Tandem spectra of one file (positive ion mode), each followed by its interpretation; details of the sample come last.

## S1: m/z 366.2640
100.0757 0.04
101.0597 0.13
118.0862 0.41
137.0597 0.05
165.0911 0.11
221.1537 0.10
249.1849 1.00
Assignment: Ion formula C21H36NO4+; adduct and structure open. Elutes at 3.9 min.
Peak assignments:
- 101.0597 C5H9O2+
- 118.0862 C5H12NO2+
- 137.0597 C8H9O2+
- 165.0911 C10H13O2+
- 221.1537 C14H21O2+
- 249.1849 C16H25O2+

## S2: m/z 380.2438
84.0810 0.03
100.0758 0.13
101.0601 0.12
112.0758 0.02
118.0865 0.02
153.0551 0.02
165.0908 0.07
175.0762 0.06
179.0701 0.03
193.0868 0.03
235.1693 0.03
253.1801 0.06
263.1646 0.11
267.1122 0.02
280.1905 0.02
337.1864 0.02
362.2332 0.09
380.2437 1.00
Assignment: Ion formula C21H34NO5+; adduct and structure open. Elutes at 4.0 min.
Peak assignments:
- 84.0810 C5H10N+
- 100.0758 C5H10NO+
- 101.0601 C5H9O2+
- 112.0758 C6H10NO+
- 118.0865 C5H12NO2+
- 153.0551 C8H9O3+
- 165.0908 C10H13O2+
- 175.0762 C11H11O2+
- 179.0701 C10H11O3+
- 193.0868 C11H13O3+
- 235.1693 C15H23O2+
- 253.1801 C15H25O3+
- 263.1646 C16H23O3+
- 280.1905 C16H26NO3+
- 362.2332 C21H32NO4+ loss of H2O
- 380.2437 precursor

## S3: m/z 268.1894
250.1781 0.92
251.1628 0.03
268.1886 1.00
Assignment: No confident match or formula. Elutes at 4.1 min.

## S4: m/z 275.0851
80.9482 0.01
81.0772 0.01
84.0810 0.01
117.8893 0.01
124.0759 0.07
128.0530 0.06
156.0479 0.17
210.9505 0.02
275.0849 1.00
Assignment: Ion formula probably C14H15N2O2S+. Elutes at 4.1 min.
Peak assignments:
- 84.0810 C5H10N+
- 124.0759 C7H10NO+
- 128.0530 C6H10NS+
- 156.0479 C7H10NOS+
- 275.0849 precursor

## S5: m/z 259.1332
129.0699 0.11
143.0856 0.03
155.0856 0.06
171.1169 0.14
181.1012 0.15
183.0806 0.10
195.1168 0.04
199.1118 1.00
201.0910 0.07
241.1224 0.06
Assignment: Ion C16H19O3+, likely [M+H]+ of C16H18O3; structure open. Elutes at 4.2 min.
Peak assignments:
- 129.0699 C10H9+
- 155.0856 C12H11+
- 171.1169 C13H15+ loss of C3H4O3
- 181.1012 C14H13+ loss of C2H6O3
- 183.0806 C13H11O+ loss of C3H8O2
- 195.1168 C15H15+ loss of CH2O2 + H2O
- 199.1118 C14H15O+ loss of C2H4O2
- 201.0910 C13H13O2+ loss of C3H6O
- 241.1224 C16H17O2+ loss of H2O

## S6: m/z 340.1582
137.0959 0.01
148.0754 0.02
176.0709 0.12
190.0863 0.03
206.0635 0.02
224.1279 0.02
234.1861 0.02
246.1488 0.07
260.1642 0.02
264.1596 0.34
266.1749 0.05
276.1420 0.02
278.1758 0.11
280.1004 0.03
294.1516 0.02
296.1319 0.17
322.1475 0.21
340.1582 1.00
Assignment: Ion formula probably C17H26NO4S+. Elutes at 4.3 min.
Peak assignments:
- 148.0754 C9H10NO+
- 176.0709 C10H10NO2+
- 190.0863 C11H12NO2+
- 206.0635 C11H12NOS+
- 224.1279 C12H18NO3+
- 234.1861 C15H24NO+
- 246.1488 C15H20NO2+ loss of C2H6O2S
- 260.1642 C16H22NO2+ loss of CH4O2S
- 264.1596 C15H22NO3+ loss of C2H4OS
- 266.1749 C15H24NO3+ loss of C2H2OS
- 276.1420 C16H22NOS+ loss of CH2O2 + H2O
- 278.1758 C16H24NO3+ loss of CH2OS
- 280.1004 C14H18NO3S+ loss of C3H8O
- 294.1516 C16H24NO2S+ loss of CH2O2
- 296.1319 C15H22NO3S+ loss of C2H4O
- 322.1475 C17H24NO3S+ loss of H2O
- 340.1582 precursor

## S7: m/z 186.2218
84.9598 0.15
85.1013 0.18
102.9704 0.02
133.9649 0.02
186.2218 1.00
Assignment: Ion formula C12H28N+; adduct and structure open. Likely class: Organonitrogen compounds. Elutes at 4.6 min.
Peak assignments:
- 85.1013 C6H13+
- 186.2218 precursor

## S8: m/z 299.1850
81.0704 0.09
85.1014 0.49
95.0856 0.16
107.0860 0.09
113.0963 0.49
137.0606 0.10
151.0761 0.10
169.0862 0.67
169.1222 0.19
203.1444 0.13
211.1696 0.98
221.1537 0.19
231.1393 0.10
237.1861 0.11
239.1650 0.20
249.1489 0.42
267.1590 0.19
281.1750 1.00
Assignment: Ion formula C16H27O5+; adduct and structure open. Elutes at 4.8 min.
Peak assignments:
- 81.0704 C6H9+
- 85.1014 C6H13+
- 95.0856 C7H11+
- 107.0860 C8H11+
- 113.0963 C7H13O+
- 137.0606 C8H9O2+
- 151.0761 C9H11O2+
- 169.0862 C9H13O3+
- 169.1222 C10H17O2+
- 211.1696 C13H23O2+ loss of C3H4O3
- 221.1537 C14H21O2+ loss of C2H6O3
- 237.1861 C15H25O2+ loss of CH2O3
- 239.1650 C14H23O3+ loss of C2H4O2
- 249.1489 C15H21O3+ loss of CH6O2
- 267.1590 C15H23O4+ loss of CH4O
- 281.1750 C16H25O4+ loss of H2O

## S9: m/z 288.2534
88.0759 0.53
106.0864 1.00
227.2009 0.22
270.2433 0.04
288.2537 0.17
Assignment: Lauryl diethanolamide, CCCCCCCCCCCC(=O)N(CCO)CCO or a close isomer (C16H33NO3, [M+H]+). Likely class: Fatty Acyls. Elutes at 4.8 min.
Structure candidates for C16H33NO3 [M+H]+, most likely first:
- Lauryl diethanolamide, CCCCCCCCCCCC(=O)N(CCO)CCO, p=0.16
- not listed, p=0.84
Peak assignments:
- 88.0759 C4H10NO+
- 106.0864 C4H12NO2+
- 227.2009 C14H27O2+ loss of C2H7NO
- 288.2537 precursor

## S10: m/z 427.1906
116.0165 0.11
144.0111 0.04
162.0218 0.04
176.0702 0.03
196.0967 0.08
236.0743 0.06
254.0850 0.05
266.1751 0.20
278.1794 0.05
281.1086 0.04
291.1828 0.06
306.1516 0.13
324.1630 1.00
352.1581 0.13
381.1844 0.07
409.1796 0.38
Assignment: Ion C20H31N2O6S+, likely [M+H]+ of C20H30N2O6S; structure open. Likely class: Carboxylic acids and derivatives. Elutes at 4.8 min.
Peak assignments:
- 116.0165 C4H6NOS+
- 196.0967 C10H14NO3+
- 236.0743 C12H14NO2S+
- 254.0850 C12H16NO3S+
- 266.1751 C15H24NO3+
- 306.1516 C17H24NO2S+
- 324.1630 C17H26NO3S+
- 352.1581 C18H26NO4S+ loss of C2H5NO2
- 381.1844 C19H29N2O4S+ loss of CH2O2
- 409.1796 C20H29N2O5S+ loss of H2O

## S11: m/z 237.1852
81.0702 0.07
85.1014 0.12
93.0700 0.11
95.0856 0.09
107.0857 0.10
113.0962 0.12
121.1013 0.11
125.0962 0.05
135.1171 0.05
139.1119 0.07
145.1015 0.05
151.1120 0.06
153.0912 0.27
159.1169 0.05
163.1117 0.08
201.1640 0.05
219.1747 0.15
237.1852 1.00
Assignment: Ion formula C15H25O2+; adduct and structure open. Elutes at 4.8 min.
Peak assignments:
- 81.0702 C6H9+
- 85.1014 C6H13+
- 93.0700 C7H9+
- 95.0856 C7H11+
- 107.0857 C8H11+
- 113.0962 C7H13O+
- 121.1013 C9H13+
- 125.0962 C8H13O+
- 135.1171 C10H15+
- 139.1119 C9H15O+ loss of C6H10O
- 151.1120 C10H15O+ loss of C5H10O
- 153.0912 C9H13O2+ loss of C6H12
- 159.1169 C12H15+ loss of C3H10O2
- 163.1117 C11H15O+ loss of C4H10O
- 201.1640 C15H21+ loss of 2 H2O
- 219.1747 C15H23O+ loss of H2O
- 237.1852 precursor

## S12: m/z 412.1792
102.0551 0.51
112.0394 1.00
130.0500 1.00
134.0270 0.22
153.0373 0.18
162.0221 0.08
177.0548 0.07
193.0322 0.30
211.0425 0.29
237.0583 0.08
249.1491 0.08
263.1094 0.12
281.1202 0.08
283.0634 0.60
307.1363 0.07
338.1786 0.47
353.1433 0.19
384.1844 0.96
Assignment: Ion formula C20H30NO6S+; adduct and structure open. Elutes at 4.9 min.
Peak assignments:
- 102.0551 C4H8NO2+
- 112.0394 C5H6NO2+
- 130.0500 C5H8NO3+
- 134.0270 C4H8NO2S+
- 153.0373 C8H9OS+
- 162.0221 C5H8NO3S+
- 177.0548 C10H9O3+
- 193.0322 C10H9O2S+
- 211.0425 C10H11O3S+
- 237.0583 C12H13O3S+
- 249.1491 C15H21O3+
- 263.1094 C15H19O2S+
- 281.1202 C15H21O3S+
- 283.0634 C13H15O5S+
- 307.1363 C17H23O3S+
- 338.1786 C18H28NO3S+ loss of C2H2O3
- 353.1433 C18H25O5S+ loss of C2H5NO
- 384.1844 C19H30NO5S+ loss of CO

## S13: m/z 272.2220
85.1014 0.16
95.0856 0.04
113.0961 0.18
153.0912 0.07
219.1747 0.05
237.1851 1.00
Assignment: Ion C15H30NO3+, likely [M+NH4]+ of C15H26O3; structure open. Elutes at 5.0 min.
Peak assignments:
- 85.1014 C6H13+
- 113.0961 C7H13O+
- 219.1747 C15H23O+ loss of 2 H2O + NH3
- 237.1851 C15H25O2+ loss of H2O + NH3

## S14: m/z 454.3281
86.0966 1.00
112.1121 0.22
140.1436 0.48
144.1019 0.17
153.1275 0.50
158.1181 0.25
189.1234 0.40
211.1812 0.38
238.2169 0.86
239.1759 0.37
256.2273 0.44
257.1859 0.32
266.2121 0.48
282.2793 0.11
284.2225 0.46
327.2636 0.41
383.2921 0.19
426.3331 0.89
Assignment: Ion formula C24H44N3O5+; adduct and structure open. Likely class: Peptidomimetics. Elutes at 5.0 min.
Peak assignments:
- 86.0966 C5H12N+
- 112.1121 C7H14N+
- 140.1436 C9H18N+
- 144.1019 C7H14NO2+
- 153.1275 C10H17O+
- 158.1181 C8H16NO2+
- 189.1234 C8H17N2O3+
- 211.1812 C12H23N2O+
- 238.2169 C15H28NO+
- 239.1759 C13H23N2O2+
- 256.2273 C15H30NO2+
- 257.1859 C13H25N2O3+
- 266.2121 C16H28NO2+
- 282.2793 C18H36NO+
- 284.2225 C16H30NO3+
- 327.2636 C18H35N2O3+
- 383.2921 C21H39N2O4+ loss of C3H5NO
- 426.3331 C23H44N3O4+ loss of CO

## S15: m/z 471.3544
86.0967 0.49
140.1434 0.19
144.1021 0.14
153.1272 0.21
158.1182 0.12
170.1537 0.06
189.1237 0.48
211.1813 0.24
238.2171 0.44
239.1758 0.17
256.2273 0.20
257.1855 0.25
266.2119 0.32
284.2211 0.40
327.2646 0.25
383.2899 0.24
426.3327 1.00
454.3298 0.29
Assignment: Ion formula C24H47N4O5+; adduct and structure open. Elutes at 5.0 min.
Peak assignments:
- 86.0967 C5H12N+
- 140.1434 C9H18N+
- 144.1021 C7H14NO2+
- 153.1272 C10H17O+
- 158.1182 C8H16NO2+
- 170.1537 C10H20NO+
- 189.1237 C8H17N2O3+
- 211.1813 C12H23N2O+
- 238.2171 C15H28NO+
- 239.1758 C13H23N2O2+
- 256.2273 C15H30NO2+
- 257.1855 C13H25N2O3+
- 266.2119 C16H28NO2+
- 327.2646 C18H35N2O3+
- 383.2899 C21H39N2O4+ loss of C3H8N2O
- 426.3327 C23H44N3O4+ loss of CH3NO
- 454.3298 C24H44N3O5+ loss of NH3

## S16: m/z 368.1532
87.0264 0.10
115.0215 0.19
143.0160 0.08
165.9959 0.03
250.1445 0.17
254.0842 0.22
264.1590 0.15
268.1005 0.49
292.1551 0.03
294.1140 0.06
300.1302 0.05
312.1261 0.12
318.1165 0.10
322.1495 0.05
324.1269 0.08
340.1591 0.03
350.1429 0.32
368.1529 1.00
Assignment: Ion C18H26NO5S+, likely [M+H]+ of C18H25NO5S; structure open. Elutes at 5.0 min.
Peak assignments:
- 87.0264 C4H7S+
- 115.0215 C5H7OS+
- 143.0160 C6H7O2S+
- 165.9959 C7H4NO2S+
- 250.1445 C14H20NO3+
- 254.0842 C12H16NO3S+
- 264.1590 C15H22NO3+
- 268.1005 C13H18NO3S+
- 292.1551 C16H22NO4+ loss of C2H4OS
- 312.1261 C15H22NO4S+ loss of C3H4O
- 318.1165 C17H20NO3S+ loss of CH6O2
- 324.1269 C16H22NO4S+ loss of C2H4O
- 340.1591 C17H26NO4S+ loss of CO
- 350.1429 C18H24NO4S+ loss of H2O
- 368.1529 precursor

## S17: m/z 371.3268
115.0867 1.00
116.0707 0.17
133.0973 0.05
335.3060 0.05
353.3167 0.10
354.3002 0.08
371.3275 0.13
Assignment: C21H42N2O3, [M+H]+: Ornithine-C16:0 or an isomer (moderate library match). CCCCCCCCCCCCCCCC(=O)NC(CCCN)C(=O)O Chain isomers are possible. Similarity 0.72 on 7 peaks. Elutes at 5.0 min.
Peak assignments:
- 115.0867 C5H11N2O+
- 116.0707 C5H10NO2+
- 133.0973 C5H13N2O2+
- 335.3060 C21H39N2O+ loss of 2 H2O
- 354.3002 C21H40NO3+ loss of NH3
- 371.3275 precursor

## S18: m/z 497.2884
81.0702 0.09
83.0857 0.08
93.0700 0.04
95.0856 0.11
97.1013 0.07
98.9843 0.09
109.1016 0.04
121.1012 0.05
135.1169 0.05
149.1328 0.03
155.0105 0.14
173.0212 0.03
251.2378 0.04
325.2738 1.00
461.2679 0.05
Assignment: Ion C23H46O9P+, likely [M+H]+ of C23H45O9P; structure open. Likely class: Glycerophospholipids. Elutes at 5.1 min.
Peak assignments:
- 81.0702 C6H9+
- 83.0857 C6H11+
- 93.0700 C7H9+
- 95.0856 C7H11+
- 97.1013 C7H13+
- 98.9843 H4O4P+
- 109.1016 C8H13+
- 121.1012 C9H13+
- 135.1169 C10H15+
- 155.0105 C3H8O5P+
- 325.2738 C20H37O3+
- 461.2679 C23H42O7P+ loss of 2 H2O

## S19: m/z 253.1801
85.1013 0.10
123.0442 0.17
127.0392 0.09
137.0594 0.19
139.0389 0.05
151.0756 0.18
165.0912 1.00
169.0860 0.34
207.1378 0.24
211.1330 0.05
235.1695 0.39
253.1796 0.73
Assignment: Ion C15H25O3+, likely [M+H]+ of C15H24O3; structure open. Elutes at 5.1 min.
Peak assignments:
- 85.1013 C6H13+
- 123.0442 C7H7O2+
- 127.0392 C6H7O3+
- 137.0594 C8H9O2+
- 139.0389 C7H7O3+
- 151.0756 C9H11O2+
- 165.0912 C10H13O2+ loss of C5H12O
- 169.0860 C9H13O3+ loss of C6H12
- 207.1378 C13H19O2+ loss of C2H6O
- 211.1330 C12H19O3+ loss of C3H6
- 235.1695 C15H23O2+ loss of H2O
- 253.1796 precursor

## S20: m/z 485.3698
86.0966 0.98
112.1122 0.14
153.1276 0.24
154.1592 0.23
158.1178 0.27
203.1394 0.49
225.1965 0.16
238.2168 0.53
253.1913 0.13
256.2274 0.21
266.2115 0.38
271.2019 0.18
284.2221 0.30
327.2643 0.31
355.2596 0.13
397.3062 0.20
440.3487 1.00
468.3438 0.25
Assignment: Ion formula C25H49N4O5+; adduct and structure open. Elutes at 5.1 min.
Peak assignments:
- 86.0966 C5H12N+
- 112.1122 C7H14N+
- 153.1276 C10H17O+
- 154.1592 C10H20N+
- 158.1178 C8H16NO2+
- 203.1394 C9H19N2O3+
- 225.1965 C13H25N2O+
- 238.2168 C15H28NO+
- 253.1913 C14H25N2O2+
- 256.2274 C15H30NO2+
- 266.2115 C16H28NO2+
- 271.2019 C14H27N2O3+
- 284.2221 C16H30NO3+
- 327.2643 C18H35N2O3+
- 355.2596 C19H35N2O4+
- 397.3062 C22H41N2O4+ loss of C3H8N2O
- 440.3487 C24H46N3O4+ loss of CH3NO
- 468.3438 C25H46N3O5+ loss of NH3

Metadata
Organisms in the study include: Pseudomonas, Bacillus
MS platform: Q Exactive
Study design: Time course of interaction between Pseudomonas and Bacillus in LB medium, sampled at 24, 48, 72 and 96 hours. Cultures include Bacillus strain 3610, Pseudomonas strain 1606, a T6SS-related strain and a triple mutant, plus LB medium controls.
Medium: LB
Time: 96 hours
Title: Pseud Bac timecourse
Repository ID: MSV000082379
